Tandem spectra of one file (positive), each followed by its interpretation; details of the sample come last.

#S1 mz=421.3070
LARGE (over 15%) at m/z 67.0551 [C5H7+]; 72.0816 [C4H10N+]; 81.0707 [C6H9+]; 98.9847; 109.1019 [C8H13+]; 114.0919 [C6H12NO+]; 131.1182 [C6H15N2O+]; 147.0809 [C10H11O+]; 151.0756 [C9H11O2+]; 163.0759 [C10H11O2+]; 175.0758 [C11H11O2+]; 227.1797 [C17H23+ loss of C7H18N2O4]; 245.1904 [C17H25O+ loss of C7H16N2O3]; 255.1752; 273.1854 [C18H25O2+ loss of C6H16N2O2]; 344.2593 [C22H34NO2+ loss of C2H7NO2]; 361.2862 [C22H37N2O2+ loss of C2H4O2]; 403.2965 [C24H39N2O3+ loss of H2O].
Likely formula C24H40N2O4 ([M+H]+, ion C24H41N2O4+). Elutes at 14.9 min.

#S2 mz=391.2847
LARGE (over 15%) at m/z 147.1171 [C11H15+]; 159.1171 [C12H15+]; 161.1327 [C12H17+]; 213.1642 [C16H21+ loss of C8H18O4]; 215.1798 [C16H23+ loss of C8H16O4]; 309.2581 [C23H33+ loss of CH6O4]; 319.2426 [C24H31+ loss of H8O4]; 327.2686 [C23H35O+ loss of CH2O2 + H2O]; 337.2530 [C24H33O+ loss of 3 H2O]; 355.2633 [C24H35O2+ loss of 2 H2O]; 373.2743 [C24H37O3+ loss of H2O].
SMALL (up to 15%) at m/z 107.0860 [C8H11+]; 121.1015 [C9H13+]; 133.1015 [C10H13+]; 145.1014 [C11H13+]; 149.1327 [C11H17+]; 199.1486 [C15H19+ loss of C9H20O4]; 201.1642 [C15H21+ loss of C9H18O4].
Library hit: 12-Ketolithocholic acid; C24H38O4; [M+H]+; CC(CCC(=O)O)C1CCC2C3CCC4CC(O)CCC4(C)C3CC(=O)C12C. Regioisomers cannot be ruled out by MS2. (Steroids and steroid derivatives). Elutes at 14.9 min.

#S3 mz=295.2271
LARGE (over 15%) at m/z 67.0551 [C5H7+]; 71.0500 [C4H7O+]; 79.0551 [C6H7+]; 81.0707 [C6H9+]; 83.0863 [C6H11+]; 93.0705 [C7H9+]; 95.0862 [C7H11+]; 99.0811 [C6H11O+ loss of C12H20O2]; 107.0861 [C8H11+ loss of C10H20O3]; 109.1017 [C8H13+ loss of C10H18O3]; 119.0860 [C9H11+ loss of C9H20O3]; 121.1017 [C9H13+ loss of C9H18O3]; 133.1017 [C10H13+ loss of C8H18O3]; 135.1172 [C10H15+ loss of C8H16O3]; 147.1172 [C11H15+ loss of C7H16O3]; 149.1328 [C11H17+ loss of C7H14O3]; 173.1329; 277.2169 [C18H29O2+ loss of H2O].
The ion is C18H31O3+. Elutes at 14.9 min.

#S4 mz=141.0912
LARGE (over 15%) at m/z 55.0553 [C4H7+ loss of C4H6O2]; 57.0345 [C3H5O+ loss of C5H8O]; 57.0708 [C4H9+ loss of C4H4O2]; 67.0552 [C5H7+ loss of C3H6O2]; 71.0500 [C4H7O+ loss of C4H6O]; 81.0707 [C6H9+ loss of C2H4O2]; 83.0863 [C6H11+ loss of C2H2O2]; 95.0498 [C6H7O+ loss of C2H6O]; 95.0862 [C7H11+ loss of CH2O2]; 99.0813 [C6H11O+ loss of C2H2O]; 123.0809 [C8H11O+ loss of H2O]; 123.1175; 141.0915 [precursor].
SMALL (up to 15%) at m/z 79.0550 [C6H7+ loss of C2H6O2]; 81.0344 [C5H5O+ loss of C3H8O]; 85.0293 [C4H5O2+ loss of C4H8]; 97.0657 [C6H9O+ loss of C2H4O]; 99.0448 [C5H7O2+ loss of C3H6].
Likely formula C8H12O2 ([M+H]+, ion C8H13O2+). Elutes at 14.9 min.

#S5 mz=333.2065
LARGE (over 15%) at m/z 163.1121 [C11H15O+ loss of C9H14O3]; 165.0915 [C10H13O2+ loss of C10H16O2]; 203.1074 [C13H15O2+ loss of C7H14O2]; 205.1229 [C13H17O2+ loss of C7H12O2]; 297.1859 [C20H25O2+ loss of 2 H2O]; 315.1965 [C20H27O3+ loss of H2O].
SMALL (up to 15%) at m/z 81.0707 [C6H9+]; 95.0863 [C7H11+]; 107.0862 [C8H11+]; 109.1018 [C8H13+]; 121.1018 [C9H13+]; 149.0965 [C10H13O+ loss of C10H16O3]; 175.1123 [C12H15O+ loss of C8H14O3]; 177.0916 [C11H13O2+ loss of C9H16O2]; 189.0916 [C12H13O2+ loss of C8H16O2]; 191.1073 [C12H15O2+ loss of C8H14O2]; 217.1230 [C14H17O2+ loss of C6H12O2]; 269.1907 [C19H25O+ loss of CH2O2 + H2O].
The ion is C20H29O4+. Elutes at 14.9 min.

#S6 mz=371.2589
LARGE (over 15%) at m/z 73.0476; 91.0582; 285.0104; 335.2378 [C24H31O+ loss of 2 H2O]; 353.2483 [C24H33O2+ loss of H2O]; 371.2587 [precursor].
SMALL (up to 15%) at m/z 95.0862 [C7H11+]; 109.1017 [C8H13+]; 121.1017 [C9H13+]; 145.1016 [C11H13+]; 147.1173 [C11H15+]; 157.1016 [C12H13+]; 159.1172 [C12H15+]; 211.1485 [C16H19+ loss of C8H16O3]; 229.1594 [C16H21O+ loss of C8H14O2]; 317.2272 [C24H29+ loss of 3 H2O]; 343.2643; 355.0707.
Level 3: related to the [M+H-H2O]+ ion of Hyodeoxycholic acid, CC(CCC(=O)O)C1CCC2C3CC(O)C4CC(O)CCC4(C)C3CCC12C, with -H4 (-4.0313 Da). Ion formula C24H35O3+. The scaffold is a hypothesis. Elutes at 14.9 min.

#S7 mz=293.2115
LARGE (over 15%) at m/z 81.0707 [C6H9+]; 93.0706 [C7H9+]; 95.0862 [C7H11+ loss of C11H18O3]; 105.0705 [C8H9+ loss of C10H20O3]; 107.0862 [C8H11+ loss of C10H18O3]; 109.0652 [C7H9O+ loss of C11H20O2]; 119.0860 [C9H11+ loss of C9H18O3]; 121.1016 [C9H13+ loss of C9H16O3]; 133.1016 [C10H13+ loss of C8H16O3]; 147.1173 [C11H15+ loss of C7H14O3]; 151.1122 [C10H15O+ loss of C8H14O2]; 159.1174 [C12H15+ loss of C6H14O3]; 185.1330; 203.1435 [C14H19O+ loss of C4H10O2]; 221.1543 [C14H21O2+ loss of C4H8O]; 257.1905 [C18H25O+ loss of 2 H2O]; 275.2014 [C18H27O2+ loss of H2O]; 293.2113 [precursor].
The ion is C18H29O3+. Elutes at 15.0 min.

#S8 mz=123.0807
LARGE (over 15%) at m/z 79.0550 [C6H7+ loss of C2H4O]; 81.0707 [C6H9+ loss of C2H2O]; 95.0499 [C6H7O+ loss of C2H4]; 123.0809 [precursor].
SMALL (up to 15%) at m/z 67.0551 [C5H7+ loss of C3H4O]; 79.0188 [C5H3O+ loss of C3H8]; 95.0863 [C7H11+ loss of CO]; 105.0342.
Likely formula C8H10O ([M+H]+, ion C8H11O+). Elutes at 15.0 min.
Candidates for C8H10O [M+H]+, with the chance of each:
  4-Ethylphenol, CCc1ccc(O)cc1 (0.07)
  1-Phenylethanol, CC(O)c1ccccc1 (0.07)
  2-Ethylphenol, CCc1ccccc1O (0.04)
  2-Methylbenzyl alcohol, Cc1ccccc1CO (0.03)
  none of these (0.79)

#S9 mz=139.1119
LARGE (over 15%) at m/z 55.0552 [C4H7+ loss of C5H8O]; 69.0708 [C5H9+ loss of C4H6O]; 79.0551 [C6H7+ loss of C3H8O]; 81.0706 [C6H9+ loss of C3H6O]; 83.0499 [C5H7O+ loss of C4H8]; 83.0864 [C6H11+ loss of C3H4O]; 91.0549 [C7H7+ loss of C2H8O]; 93.0706 [C7H9+ loss of C2H6O]; 95.0498 [C6H7O+ loss of C3H8]; 95.0861 [C7H11+ loss of C2H4O]; 97.0655 [C6H9O+ loss of C3H6]; 111.0445; 111.0811 [C7H11O+ loss of C2H4]; 121.0289; 121.0652; 121.1016 [C9H13+ loss of H2O]; 139.1121 [precursor].
SMALL (up to 15%) at m/z 69.0343 [C4H5O+ loss of C5H10].
The ion is C9H15O+. Elutes at 15.0 min.

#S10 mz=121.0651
LARGE (over 15%) at m/z 79.0550 [C6H7+ loss of C2H2O]; 91.0549 [C7H7+ loss of CH2O]; 93.0705 [C7H9+ loss of CO]; 95.0497 [C6H7O+ loss of C2H2]; 105.0704; 121.0655 [precursor].
SMALL (up to 15%) at m/z 67.0552 [C5H7+ loss of C3H2O]; 103.0547 [C8H7+ loss of H2O]; 105.0454.
The ion is C8H9O+. Likely class: Benzene and substituted derivatives. Elutes at 15.0 min.

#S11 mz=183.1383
LARGE (over 15%) at m/z 57.0709 [C4H9+ loss of C7H10O2]; 67.0552 [C5H7+ loss of C6H12O2]; 81.0707 [C6H9+ loss of C5H10O2]; 83.0863 [C6H11+ loss of C5H8O2]; 85.0292 [C4H5O2+ loss of C7H14]; 95.0862 [C7H11+ loss of C4H8O2]; 105.0341; 107.0861 [C8H11+ loss of C3H8O2]; 109.1018 [C8H13+ loss of C3H6O2]; 121.1017 [C9H13+ loss of C2H6O2]; 123.0810 [C8H11O+ loss of C3H8O]; 123.1173 [C9H15+ loss of C2H4O2]; 125.0967 [C8H13O+ loss of C3H6O]; 137.0962 [C9H13O+ loss of C2H6O]; 137.1326 [C10H17+ loss of CH2O2]; 147.1170 [C11H15+ loss of 2 H2O]; 165.1278 [C11H17O+ loss of H2O]; 183.1384 [precursor].
Likely formula C11H18O2 ([M+H]+, ion C11H19O2+). Elutes at 15.0 min.

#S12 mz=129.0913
LARGE (over 15%) at m/z 55.0552 [C4H7+ loss of C3H6O2]; 69.0708 [C5H9+ loss of C2H4O2]; 71.0500 [C4H7O+ loss of C3H6O]; 83.0500 [C5H7O+ loss of C2H6O]; 83.0863 [C6H11+ loss of CH2O2]; 111.0446; 111.0810 [C7H11O+ loss of H2O]; 129.0918 [precursor].
SMALL (up to 15%) at m/z 55.0189 [C3H3O+ loss of C4H10O]; 57.0709 [C4H9+ loss of C3H4O2]; 59.0501 [C3H7O+ loss of C4H6O]; 73.0655 [C4H9O+ loss of C3H4O]; 84.0452; 87.0448 [C4H7O2+ loss of C3H6]; 93.0704 [C7H9+ loss of 2 H2O]; 101.0604 [C5H9O2+ loss of C2H4]; 111.1172.
Likely formula C7H12O2 ([M+H]+, ion C7H13O2+). Elutes at 15.0 min.

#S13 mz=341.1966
LARGE (over 15%) at m/z 101.0604 [C5H9O2+]; 107.0498 [C7H7O+]; 149.0602 [C9H9O2+ loss of C9H20O4]; 163.1122 [C11H15O+ loss of C7H14O5]; 267.1235 [C14H19O5+ loss of C4H10O].
SMALL (up to 15%) at m/z 71.0500 [C4H7O+]; 81.0707 [C6H9+]; 83.0500 [C5H7O+]; 95.0862 [C7H11+]; 109.1018 [C8H13+]; 111.0810 [C7H11O+]; 119.0709 [C5H11O3+]; 137.0964 [C9H13O+]; 159.0810 [C11H11O+ loss of C7H18O5]; 161.0814 [C7H13O4+ loss of C11H16O2]; 287.2016; 323.1867 [C18H27O5+ loss of H2O].
The ion is C18H29O6+. Likely class: Benzene and substituted derivatives. Elutes at 15.0 min.

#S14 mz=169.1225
LARGE (over 15%) at m/z 81.0707 [C6H9+ loss of C4H8O2]; 93.0706 [C7H9+ loss of C3H8O2]; 95.0862 [C7H11+ loss of C3H6O2]; 107.0861 [C8H11+ loss of C2H6O2]; 109.0654 [C7H9O+ loss of C3H8O]; 109.1018 [C8H13+ loss of C2H4O2]; 111.0448 [C6H7O2+ loss of C4H10]; 123.0810 [C8H11O+ loss of C2H6O]; 123.1173 [C9H15+ loss of CH2O2]; 133.1015 [C10H13+ loss of 2 H2O]; 151.1122 [C10H15O+ loss of H2O]; 169.1228 [precursor].
SMALL (up to 15%) at m/z 67.0551 [C5H7+ loss of C5H10O2]; 69.0707 [C5H9+ loss of C5H8O2]; 71.0499 [C4H7O+ loss of C6H10O]; 95.0499 [C6H7O+ loss of C4H10O]; 105.0707 [C8H9+ loss of C2H8O2]; 113.0602 [C6H9O2+ loss of C4H8].
The ion is C10H17O2+. Elutes at 15.0 min.

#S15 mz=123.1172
LARGE (over 15%) at m/z 67.0552 [C5H7+ loss of C4H8]; 79.0551 [C6H7+ loss of C3H8]; 81.0707 [C6H9+ loss of C3H6]; 95.0498; 95.0862 [C7H11+ loss of C2H4]; 123.1172 [precursor].
SMALL (up to 15%) at m/z 105.0339; 105.0454.
The ion is C9H15+. Elutes at 15.0 min.

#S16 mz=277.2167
LARGE (over 15%) at m/z 67.0551 [C5H7+]; 79.0550 [C6H7+ loss of C12H22O2]; 81.0706 [C6H9+ loss of C12H20O2]; 93.0705 [C7H9+ loss of C11H20O2]; 95.0862 [C7H11+ loss of C11H18O2]; 107.0860 [C8H11+ loss of C10H18O2]; 109.1017 [C8H13+ loss of C10H16O2]; 119.0860 [C9H11+ loss of C9H18O2]; 121.1015 [C9H13+ loss of C9H16O2]; 133.1016 [C10H13+ loss of C8H16O2]; 135.1171 [C10H15+ loss of C8H14O2]; 147.1172 [C11H15+ loss of C7H14O2]; 149.1328 [C11H17+ loss of C7H12O2]; 160.0760; 231.1382; 235.1697 [C15H23O2+ loss of C3H6]; 259.1329; 277.2169 [precursor].
The ion is C18H29O2+. Elutes at 15.0 min.

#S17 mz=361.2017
LARGE (over 15%) at m/z 81.0707 [C6H9+]; 95.0862 [C7H11+]; 123.0446 [C7H7O2+]; 141.0551 [C7H9O3+]; 145.1016 [C11H13+]; 147.1175 [C11H15+]; 175.1119 [C12H15O+ loss of C9H14O4]; 175.1486 [C13H19+ loss of C8H10O5]; 201.0918 [C13H13O2+ loss of C8H16O3]; 201.1281 [C14H17O+ loss of C7H12O4]; 203.1436 [C14H19O+ loss of C7H10O4]; 219.1019 [C13H15O3+ loss of C8H14O2]; 221.1539 [C14H21O2+ loss of C7H8O3]; 279.1749 [C20H23O+ loss of CH6O4]; 297.1859 [C20H25O2+ loss of CH2O2 + H2O]; 307.1705 [C21H23O2+ loss of 3 H2O]; 325.1811 [C21H25O3+ loss of 2 H2O]; 343.1915 [C21H27O4+ loss of H2O].
The ion is C21H29O5+. Likely class: Prenol lipids. Elutes at 15.0 min.

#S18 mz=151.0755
LARGE (over 15%) at m/z 95.0862 [C7H11+ loss of C2O2]; 107.0861 [C8H11+ loss of CO2]; 109.0654 [C7H9O+ loss of C2H2O]; 123.0809 [C8H11O+ loss of CO]; 151.0758 [precursor].
SMALL (up to 15%) at m/z 67.0552 [C5H7+ loss of C4H4O2]; 69.0708 [C5H9+ loss of C4H2O2]; 79.0550 [C6H7+ loss of C3H4O2]; 81.0706 [C6H9+ loss of C3H2O2]; 89.0603; 91.0550 [C7H7+ loss of C2H4O2]; 93.0706 [C7H9+ loss of C2H2O2]; 95.0499 [C6H7O+ loss of C3H4O]; 105.0704 [C8H9+ loss of CH2O2]; 109.1016; 123.1174; 133.0652 [C9H9O+ loss of H2O]; 133.1015.
The ion is C9H11O2+. Elutes at 15.0 min.

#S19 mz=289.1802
LARGE (over 15%) at m/z 109.1017 [C8H13+ loss of C10H12O3]; 151.0757 [C9H11O2+ loss of C9H14O]; 163.0757 [C10H11O2+ loss of C8H14O]; 177.0915 [C11H13O2+ loss of C7H12O]; 189.0917 [C12H13O2+ loss of C6H12O]; 191.1071 [C12H15O2+ loss of C6H10O]; 271.1701 [C18H23O2+ loss of H2O].
SMALL (up to 15%) at m/z 67.0551 [C5H7+]; 81.0706 [C6H9+]; 95.0862 [C7H11+ loss of C11H14O3]; 123.1173 [C9H15+ loss of C9H10O3]; 135.0808 [C9H11O+ loss of C9H14O2]; 139.1121 [C9H15O+ loss of C9H10O2]; 151.1114; 175.0758 [C11H11O2+ loss of C7H14O]; 203.1074 [C13H15O2+ loss of C5H10O]; 215.1074 [C14H15O2+ loss of C4H10O]; 289.1809 [precursor].
The ion is C18H25O3+. Elutes at 15.0 min.

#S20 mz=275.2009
LARGE (over 15%) at m/z 81.0705 [C6H9+ loss of C12H18O2]; 105.0704 [C8H9+ loss of C10H18O2]; 119.0861 [C9H11+ loss of C9H16O2]; 133.1015 [C10H13+ loss of C8H14O2]; 147.0805 [C10H11O+ loss of C8H16O]; 147.1171 [C11H15+ loss of C7H12O2]; 159.1172 [C12H15+ loss of C6H12O2]; 165.0913 [C10H13O2+ loss of C8H14]; 257.1917 [C18H25O+ loss of H2O]; 275.2012 [precursor].
SMALL (up to 15%) at m/z 93.0706 [C7H9+ loss of C11H18O2]; 95.0861 [C7H11+ loss of C11H16O2]; 107.0862 [C8H11+ loss of C10H16O2]; 121.1015 [C9H13+ loss of C9H14O2]; 131.0859 [C10H11+ loss of C8H16O2]; 145.1014 [C11H13+ loss of C7H14O2]; 161.0960 [C11H13O+ loss of C7H14O]; 161.1327 [C12H17+ loss of C6H10O2].
The ion is C18H27O2+. Elutes at 15.0 min.

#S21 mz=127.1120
LARGE (over 15%) at m/z 57.0345 [C3H5O+ loss of C5H10]; 57.0709 [C4H9+ loss of C4H6O]; 67.0551 [C5H7+ loss of C3H8O]; 69.0707 [C5H9+ loss of C3H6O]; 71.0500 [C4H7O+ loss of C4H8]; 79.0551 [C6H7+ loss of C2H8O]; 81.0343; 81.0707 [C6H9+ loss of C2H6O]; 85.0655 [C5H9O+ loss of C3H6]; 109.0290; 109.0653; 109.1017 [C8H13+ loss of H2O].
SMALL (up to 15%) at m/z 55.0552 [C4H7+ loss of C4H8O]; 83.0496 [C5H7O+ loss of C3H8]; 87.0449; 97.0290; 99.0811 [C6H11O+ loss of C2H4]; 127.1122 [precursor].
Likely formula C8H14O ([M+H]+, ion C8H15O+). Elutes at 15.0 min.

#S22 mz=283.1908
LARGE (over 15%) at m/z 67.0552 [C5H7+]; 69.0708 [C5H9+]; 71.0863 [C5H11+]; 81.0706 [C6H9+]; 83.0863 [C6H11+]; 89.0604; 93.0705 [C7H9+ loss of C9H18O4]; 95.0862 [C7H11+ loss of C9H16O4]; 99.0811 [C6H11O+ loss of C10H16O3]; 105.0706 [C8H9+ loss of C8H18O4]; 107.0862 [C8H11+ loss of C8H16O4]; 109.1018 [C8H13+ loss of C8H14O4]; 119.0858 [C9H11+ loss of C7H16O4]; 121.1017 [C9H13+ loss of C7H14O4]; 123.1173 [C9H15+ loss of C7H12O4]; 133.0864; 135.1170 [C10H15+ loss of C6H12O4]; 247.1699 [C16H23O2+ loss of 2 H2O].
Likely formula C16H26O4 ([M+H]+, ion C16H27O4+). Elutes at 15.0 min.

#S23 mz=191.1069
LARGE (over 15%) at m/z 108.9048; 145.1015 [C11H13+ loss of CH2O2]; 173.0965 [C12H13O+ loss of H2O]; 191.1071 [precursor].
SMALL (up to 15%) at m/z 59.0501 [C3H7O+ loss of C9H8O]; 71.0863 [C5H11+ loss of C7H4O2]; 99.0812 [C6H11O+ loss of C6H4O]; 117.0704 [C9H9+ loss of C3H6O2]; 121.1014 [C9H13+ loss of C3H2O2]; 131.0858 [C10H11+ loss of C2H4O2]; 133.1015 [C10H13+ loss of C2H2O2]; 135.0807 [C9H11O+ loss of C3H4O]; 135.1173 [C10H15+ loss of C2O2]; 146.0602; 149.9310; 163.1123 [C11H15O+ loss of CO]; 173.1330; 176.0834 [C11H12O2+•].
The ion is C12H15O2+. May be an in-source fragment of S19. Elutes at 15.0 min.

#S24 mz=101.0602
LARGE (over 15%) at m/z 55.0552 [C4H7+ loss of CH2O2]; 59.0501 [C3H7O+ loss of C2H2O]; 83.0499 [C5H7O+ loss of H2O]; 101.0603 [precursor].
SMALL (up to 15%) at m/z 59.0613.
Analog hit: adipic acid | O=C(O)CCCCC(=O)O | [M+H-H2O]+ | delta -27.9949 | -CO. Ion formula C5H9O2+. The scaffold is a hypothesis. Elutes at 15.0 min.

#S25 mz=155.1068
LARGE (over 15%) at m/z 67.0552 [C5H7+ loss of C4H8O2]; 81.0707 [C6H9+ loss of C3H6O2]; 93.0705 [C7H9+ loss of C2H6O2]; 95.0497 [C6H7O+ loss of C3H8O]; 95.0862 [C7H11+ loss of C2H4O2]; 97.0653 [C6H9O+ loss of C3H6O]; 98.9848; 109.0654 [C7H9O+ loss of C2H6O]; 109.1017 [C8H13+ loss of CH2O2]; 137.0963 [C9H13O+ loss of H2O]; 155.1071 [precursor].
SMALL (up to 15%) at m/z 57.0345 [C3H5O+ loss of C6H10O]; 57.0710 [C4H9+ loss of C5H6O2]; 69.0709 [C5H9+ loss of C4H6O2]; 71.0500 [C4H7O+ loss of C5H8O]; 85.0656 [C5H9O+ loss of C4H6O]; 119.0861 [C9H11+ loss of 2 H2O]; 137.1327.
Likely formula C9H14O2 ([M+H]+, ion C9H15O2+). Elutes at 15.0 min.
Candidates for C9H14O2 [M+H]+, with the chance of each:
  5-pent-1-enyloxolan-2-one, CCCC=CC1CCC(=O)O1 (0.21)
  none of these (0.79)

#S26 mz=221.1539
LARGE (over 15%) at m/z 57.0709 [C4H9+ loss of C10H12O2]; 107.0863 [C8H11+ loss of C6H10O2]; 109.1017 [C8H13+ loss of C6H8O2]; 111.0809 [C7H11O+ loss of C7H10O]; 119.0861 [C9H11+ loss of C5H10O2]; 121.1016 [C9H13+ loss of C5H8O2]; 123.0809 [C8H11O+ loss of C6H10O]; 133.1014 [C10H13+ loss of C4H8O2]; 137.0965 [C9H13O+ loss of C5H8O]; 149.0965 [C10H13O+ loss of C4H8O]; 161.0967 [C11H13O+ loss of C3H8O]; 161.1329 [C12H17+ loss of C2H4O2]; 165.0913 [C10H13O2+ loss of C4H8]; 175.1484 [C13H19+ loss of CH2O2]; 185.1330 [C14H17+ loss of 2 H2O]; 193.1596 [C13H21O+ loss of CO]; 203.1438 [C14H19O+ loss of H2O]; 221.1541 [precursor].
The ion is C14H21O2+. Elutes at 15.0 min.

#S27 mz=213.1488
LARGE (over 15%) at m/z 57.0709 [C4H9+ loss of C8H12O3]; 69.0708 [C5H9+ loss of C7H12O3]; 81.0706 [C6H9+ loss of C6H12O3]; 83.0864 [C6H11+ loss of C6H10O3]; 93.0705 [C7H9+ loss of C5H12O3]; 95.0863 [C7H11+ loss of C5H10O3]; 97.0655 [C6H9O+ loss of C6H12O2]; 97.1019 [C7H13+ loss of C5H8O3]; 107.0861 [C8H11+ loss of C4H10O3]; 109.1017 [C8H13+ loss of C4H8O3]; 111.0812 [C7H11O+ loss of C5H10O2]; 121.1017 [C9H13+ loss of C3H8O3]; 135.1172 [C10H15+ loss of C2H6O3]; 149.1327 [C11H17+ loss of CH2O2 + H2O]; 177.1284 [C12H17O+ loss of 2 H2O]; 177.1641; 195.1389 [C12H19O2+ loss of H2O]; 195.1750.
The ion is C12H21O3+. Elutes at 15.0 min.

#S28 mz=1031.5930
LARGE (over 15%) at m/z 319.2426; 337.2528; 355.2633 [C24H35O2+]; 462.2680; 480.2785.
SMALL (up to 15%) at m/z 159.1172 [C12H15+]; 161.1328 [C12H17+]; 208.0643 [C7H14NO4S+]; 450.2683 [C25H40NO4S+]; 481.2816.
The ion is C52H91N2O14S2+. Likely class: Steroids and steroid derivatives. Elutes at 15.1 min.
Candidates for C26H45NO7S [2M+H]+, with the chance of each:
  taurohyocholic acid, CC(CCC(=O)NCCS(=O)(=O)O)C1CCC2C3C(O)C(O)C4CC(O)CCC4(C)C3CCC12C (0.30)
  none of these (0.70)

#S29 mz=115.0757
LARGE (over 15%) at m/z 55.0552 [C4H7+ loss of C2H4O2]; 69.0707 [C5H9+ loss of CH2O2]; 73.0656 [C4H9O+ loss of C2H2O]; 97.0654 [C6H9O+ loss of H2O]; 115.0758 [precursor].
SMALL (up to 15%) at m/z 57.0345 [C3H5O+ loss of C3H6O]; 59.0501 [C3H7O+ loss of C3H4O].
Likely formula C6H10O2 ([M+H]+, ion C6H11O2+). Likely class: Lactones. Elutes at 15.1 min.

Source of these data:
Organism: Mus musculus
MS platform: Q-Exactive
Study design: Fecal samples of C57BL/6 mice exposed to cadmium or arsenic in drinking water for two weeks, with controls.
This injection: method: nanoLC Q-Exactive positive DDA; strain: C57BL/6; medium: drinking water; material: feces; time: 2 weeks exposure
Title: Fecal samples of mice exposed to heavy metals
